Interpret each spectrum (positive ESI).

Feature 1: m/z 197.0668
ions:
  - [112.050, 76, "C4H6N3O+ loss of C3H3NO2"]
  - [140.046, 1000, "C5H6N3O2+ loss of C2H3NO"]
  - [141.048, 64]
  - [162.091, 31]
  - [164.072, 31]
  - [166.025, 52, "C6H4N3O3+ loss of CH5N"]
  - [182.042, 161]
  - [197.066, 428, "C7H9N4O3+ precursor"]
Call: Level 3: C7H8N4O3 | [M+H]+ | 1,7-dimethyluric acid or isomer | Cn1c(=O)[nH]c2[nH]c(=O)n(C)c2c1=O. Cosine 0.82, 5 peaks. It comes off at 1.9 min. Collision energy 15.

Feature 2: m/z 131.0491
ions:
  - [102.048, 45]
  - [103.054, 1000, "C8H7+ loss of CO"]
  - [104.058, 177]
  - [131.051, 33]
Call: Composition C9H7O+; not identified further. Confidence 0.99. It comes off at 3.7 min. Collision energy 15.
Candidates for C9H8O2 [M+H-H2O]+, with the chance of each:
- 0.20 Cinnamic acid, O=C(O)C=Cc1ccccc1
- 0.80 other

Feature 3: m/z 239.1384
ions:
  - [106.065, 78, "C7H8N+"]
  - [107.086, 43, "C8H11+"]
  - [115.057, 50]
  - [117.070, 56, "C9H9+"]
  - [120.079, 32]
  - [129.068, 32]
  - [132.081, 70, "C9H10N+"]
  - [134.097, 1000, "C9H12N+"]
  - [135.101, 111]
  - [197.125, 33]
Call: Likely formula C12H18N2O3 ([M+H]+, ion C12H19N2O3+). Confidence 0.92. It comes off at 4.1 min. Collision energy 15.
Candidates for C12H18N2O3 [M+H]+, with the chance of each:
- 0.21 CC(=O)NC(CCCCn1cccc1)C(=O)O (in silico)
- 0.79 other

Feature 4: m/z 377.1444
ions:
  - [145.076, 50]
  - [170.071, 76]
  - [172.087, 362, "C10H10N3+"]
  - [173.090, 37]
  - [198.066, 284, "C11H8N3O+"]
  - [199.069, 31]
  - [200.081, 58, "C11H10N3O+"]
  - [243.087, 1000]
  - [244.090, 128]
  - [359.135, 52, "C17H19N4O5+ loss of H2O"]
  - [377.144, 301, "C17H21N4O6+ precursor"]
Call: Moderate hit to Riboflavin, Cc1cc2nc3c(O)nc(=O)nc-3n(CC(O)C(O)C(O)CO)c2cc1C; C17H20N4O6 as [M+H]+. The formula is firmer than the structure. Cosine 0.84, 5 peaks. It comes off at 2.2 min. Collision energy 15.

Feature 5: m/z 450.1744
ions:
  - [115.054, 129, "C9H7+"]
  - [123.044, 128, "C7H7O2+"]
  - [133.065, 123, "C9H9O+"]
  - [143.049, 98, "C10H7O+"]
  - [147.044, 93, "C9H7O2+"]
  - [152.107, 107, "C9H14NO+"]
  - [161.059, 194, "C10H9O2+"]
  - [171.044, 100, "C11H7O2+"]
  - [189.055, 775, "C11H9O3+"]
  - [190.055, 68]
  - [190.060, 74]
  - [274.143, 1000, "C16H20NO3+"]
  - [275.146, 249]
  - [450.177, 214, "C22H28NO9+ precursor"]
Call: Likely formula C22H27NO9 ([M+H]+, ion C22H28NO9+). Confidence 0.99. It comes off at 4.9 min. Collision energy 15.
Candidates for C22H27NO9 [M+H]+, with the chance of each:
- 0.17 O=C(O)C1OC(Oc2cc(C=CC=CC(=O)N3CCCCC3)ccc2O)C(O)C(O)C1O
- 0.06 O=C(O)C1OC(Oc2ccc(C=CC=CC(=O)N3CCCCC3)cc2O)C(O)C(O)C1O (in silico)
- 0.77 other

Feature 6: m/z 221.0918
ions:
  - [104.050, 190, "C7H6N+"]
  - [105.035, 56]
  - [107.036, 65]
  - [130.065, 1000, "C9H8N+ loss of C2H5NO3"]
  - [131.070, 148]
  - [132.045, 504, "C8H6NO+ loss of C3H7NO2"]
  - [133.913, 68]
  - [136.005, 63]
  - [145.074, 126]
  - [147.091, 72, "C9H11N2+ loss of C2H2O3"]
  - [157.072, 75]
  - [158.062, 155]
  - [158.076, 66]
  - [177.063, 81]
Call: Composition C11H13N2O3+; not identified further. Confidence 0.92. It comes off at 1.5 min. Collision energy 15.
Candidates, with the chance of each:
- 0.05 Oxindolylalanine, NC(CC1C(=O)Nc2ccccc21)C(=O)O as [M+H]+
- 0.04 Indole-3-pyrubate, O=C(O)C(=O)Cc1c[nH]c2ccccc12 as [M+NH4]+
- 0.04 2-hydroxy-tryptophan, NC(Cc1c(O)[nH]c2ccccc12)C(=O)O as [M+H]+
- 0.87 other

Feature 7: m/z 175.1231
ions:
  - [107.073, 288]
  - [115.054, 213, "C9H7+ loss of C2H8N2"]
  - [117.057, 195]
  - [130.065, 384, "C9H8N+ loss of C2H7N"]
  - [131.073, 356]
  - [132.068, 202]
  - [132.081, 515, "C9H10N+ loss of C2H5N"]
  - [143.073, 542]
  - [144.081, 1000, "C10H10N+ loss of CH5N"]
  - [145.084, 278]
  - [146.096, 404, "C10H12N+ loss of CH3N"]
  - [148.113, 588, "C10H14N+ loss of HCN"]
  - [158.097, 492, "C11H12N+ loss of NH3"]
  - [175.123, 898, "C11H15N2+ precursor"]
Call: Likely formula C11H14N2 ([M+H]+, ion C11H15N2+). Confidence 0.89. It comes off at 1.9 min. Collision energy 15.

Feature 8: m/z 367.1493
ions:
  - [129.070, 406, "C10H9+"]
  - [130.065, 365, "C9H8N+"]
  - [132.080, 272, "C9H10N+"]
  - [144.081, 854, "C10H10N+"]
  - [154.065, 351]
  - [156.081, 1000, "C11H10N+"]
  - [160.076, 300, "C10H10NO+"]
  - [168.082, 426, "C12H10N+"]
  - [170.060, 767, "C11H8NO+"]
  - [182.060, 535, "C12H8NO+"]
  - [184.076, 672, "C12H10NO+"]
  - [202.086, 306, "C12H12NO2+"]
  - [229.097, 326, "C13H13N2O2+"]
  - [230.081, 705, "C13H12NO3+"]
Call: Level 3: C17H22N2O7 | [M+H]+ | 1-beta-D-Glucopyranosyl-L-tryptophan or isomer | C(=O)(O)C(N)Cc1cn(C2OC(CO)C(O)C(O)C2O)c2ccccc12. It comes off at 1.7 min. Collision energy 15.

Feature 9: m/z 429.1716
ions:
  - [170.029, 58]
  - [253.141, 1000, "C12H22NaO4+"]
  - [254.144, 147]
  - [429.170, 146, "C18H30NaO10+ precursor"]
Call: Composition C18H30NaO10+; not identified further. Confidence 0.98. It comes off at 4.2 min. Collision energy 15.

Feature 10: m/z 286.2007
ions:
  - [107.085, 22, "C8H11+"]
  - [125.097, 47, "C8H13O+"]
  - [129.078, 64]
  - [144.102, 477, "C7H14NO2+"]
  - [145.107, 26]
  - [209.874, 26]
  - [221.180, 15]
  - [227.127, 269, "C12H19O4+ loss of C3H9N"]
  - [228.129, 15]
  - [228.136, 24]
  - [286.201, 1000, "C15H28NO4+ precursor"]
Call: Composition C15H28NO4+; not identified further. Confidence 0.99. It comes off at 4.8 min. Collision energy 15.

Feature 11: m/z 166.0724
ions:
  - [107.025, 40, "C5H3N2O+ loss of CH5N3"]
  - [108.041, 31]
  - [110.034, 203, "C4H4N3O+ loss of C2H4N2"]
  - [120.053, 35]
  - [122.059, 41]
  - [123.032, 41]
  - [124.050, 368, "C5H6N3O+ loss of CH2N2"]
  - [140.045, 43]
  - [149.045, 1000, "C6H5N4O+ loss of NH3"]
  - [150.048, 51]
  - [166.072, 479, "C6H8N5O+ precursor"]
Call: Likely formula C6H7N5O ([M+H]+, ion C6H8N5O+). Class: Imidazopyrimidines. Confidence 0.97. It comes off at 1.0 min. Collision energy 15.
Candidates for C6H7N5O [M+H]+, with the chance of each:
- 0.28 1-Methylguanine, Cn1c(N)nc2nc[nH]c2c1=O
- 0.06 7-MeG, Cn1cnc2nc(N)nc(O)c21
- 0.05 2-amino-9-methanidyl-1,9-dihydropurin-9-ium-6-one, [CH2-][NH+]1C=Nc2c1nc(N)[nH]c2=O
- 0.61 other

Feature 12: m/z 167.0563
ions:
  - [100.071, 68]
  - [110.033, 69]
  - [110.036, 147]
  - [113.104, 67]
  - [115.020, 83]
  - [123.056, 111]
  - [124.051, 1000, "C5H6N3O+ loss of HNCO"]
  - [125.052, 135]
  - [136.041, 88]
  - [141.158, 143]
  - [150.029, 382, "C6H4N3O2+ loss of NH3"]
  - [150.056, 111]
  - [156.064, 190]
  - [167.056, 381, "C6H7N4O2+ precursor"]
Call: Likely formula C6H6N4O2 ([M+H]+, ion C6H7N4O2+). Confidence 0.90. It comes off at 1.6 min. Collision energy 15.
Candidates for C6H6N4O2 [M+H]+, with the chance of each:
- 0.10 9-Methylxanthine, Cn1cnc2c(=O)[nH]c(=O)[nH]c21
- 0.04 2,3,6,7-tetrahydropyridazino[4,5-d]pyridazine-1,4-dione, O=c1[nH][nH]c(=O)c2c1=CNNC=2
- 0.86 other

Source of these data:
Acquired on: Waters SYNAPT G2-S
